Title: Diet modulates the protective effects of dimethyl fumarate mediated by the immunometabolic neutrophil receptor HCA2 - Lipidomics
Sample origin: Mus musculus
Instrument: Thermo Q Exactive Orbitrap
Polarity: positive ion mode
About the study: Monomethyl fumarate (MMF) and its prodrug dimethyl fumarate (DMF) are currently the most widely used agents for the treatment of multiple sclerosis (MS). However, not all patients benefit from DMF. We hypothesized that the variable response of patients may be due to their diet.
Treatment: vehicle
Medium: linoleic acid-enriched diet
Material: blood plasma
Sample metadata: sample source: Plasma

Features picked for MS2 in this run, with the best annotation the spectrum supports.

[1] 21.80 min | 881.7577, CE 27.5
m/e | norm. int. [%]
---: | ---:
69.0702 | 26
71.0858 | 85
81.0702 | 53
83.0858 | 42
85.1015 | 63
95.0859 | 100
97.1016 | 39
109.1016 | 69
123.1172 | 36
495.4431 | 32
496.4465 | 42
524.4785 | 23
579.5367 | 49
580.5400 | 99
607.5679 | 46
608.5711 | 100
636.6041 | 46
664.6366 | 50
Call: Tentative composition C55H102NaO6+.
Annotated peaks: 123.1172 = C9H15+ | 109.1016 = C8H13+ | 97.1016 = C7H13+ | 95.0859 = C7H11+ | 85.1015 = C6H13+ | 83.0858 = C6H11+ | 81.0702 = C6H9+ | 71.0858 = C5H11+ | 69.0702 = C5H9+

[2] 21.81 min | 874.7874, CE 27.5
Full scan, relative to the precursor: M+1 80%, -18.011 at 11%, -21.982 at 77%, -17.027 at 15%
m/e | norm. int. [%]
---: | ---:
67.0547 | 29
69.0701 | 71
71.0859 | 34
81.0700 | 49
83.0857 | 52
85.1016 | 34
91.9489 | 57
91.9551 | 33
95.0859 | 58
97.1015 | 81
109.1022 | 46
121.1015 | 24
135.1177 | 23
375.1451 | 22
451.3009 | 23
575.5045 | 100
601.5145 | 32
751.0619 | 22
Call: Tentative composition C55H104NO6+.
Annotated peaks: 575.5045 = C37H67O4+ | 135.1177 = C10H15+ | 121.1015 = C9H13+ | 109.1022 = C8H13+ | 97.1015 = C7H13+ | 95.0859 = C7H11+ | 85.1016 = C6H13+ | 83.0857 = C6H11+ | 81.0700 = C6H9+ | 71.0859 = C5H11+ | 69.0701 = C5H9+ | 67.0547 = C5H7+

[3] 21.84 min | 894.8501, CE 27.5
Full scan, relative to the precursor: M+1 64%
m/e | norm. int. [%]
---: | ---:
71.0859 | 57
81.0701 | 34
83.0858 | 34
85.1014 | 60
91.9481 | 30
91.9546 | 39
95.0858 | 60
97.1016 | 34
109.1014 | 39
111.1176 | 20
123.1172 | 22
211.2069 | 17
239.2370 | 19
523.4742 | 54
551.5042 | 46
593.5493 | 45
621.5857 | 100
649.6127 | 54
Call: Level 3: TG 53:0 | C56H108O6 | [M+NH4]+.
Annotated peaks: 649.6127 = C42H81O4+ | 621.5857 = C40H77O4+ | 593.5493 = C38H73O4+ | 551.5042 = C35H67O4+ | 523.4742 = C33H63O4+ | 239.2370 = C16H31O+ | 211.2069 = C14H27O+ | 123.1172 = C9H15+ | 111.1176 = C8H15+ | 109.1014 = C8H13+ | 97.1016 = C7H13+ | 95.0858 = C7H11+ | 85.1014 = C6H13+ | 83.0858 = C6H11+ | 81.0701 = C6H9+ | 71.0859 = C5H11+

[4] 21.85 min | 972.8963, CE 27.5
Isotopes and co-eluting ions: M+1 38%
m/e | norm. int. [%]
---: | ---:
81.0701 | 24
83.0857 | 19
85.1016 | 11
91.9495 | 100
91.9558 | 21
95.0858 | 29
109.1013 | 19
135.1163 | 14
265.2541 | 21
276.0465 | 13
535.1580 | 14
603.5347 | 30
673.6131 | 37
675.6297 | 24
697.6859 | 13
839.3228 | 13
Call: Lipid: TG 59:3 (C62H114O6, [M+NH4]+). Sum composition; the individual chains are not resolved.
Annotated peaks: 697.6859 = C48H89O2+ | 675.6297 = C44H83O4+ | 673.6131 = C44H81O4+ | 603.5347 = C39H71O4+ | 265.2541 = C18H33O+ | 135.1163 = C10H15+ | 109.1013 = C8H13+ | 95.0858 = C7H11+ | 85.1016 = C6H13+ | 83.0857 = C6H11+ | 81.0701 = C6H9+

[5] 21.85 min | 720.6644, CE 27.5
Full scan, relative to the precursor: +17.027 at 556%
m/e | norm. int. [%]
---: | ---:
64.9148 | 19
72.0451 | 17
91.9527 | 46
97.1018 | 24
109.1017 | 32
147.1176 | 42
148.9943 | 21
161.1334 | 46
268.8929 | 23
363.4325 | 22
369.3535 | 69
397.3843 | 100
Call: Composition C49H86NO2+; not identified further.
Annotated peaks: 397.3843 = C29H49+ | 369.3535 = C27H45+ | 161.1334 = C12H17+ | 147.1176 = C11H15+ | 109.1017 = C8H13+ | 97.1018 = C7H13+
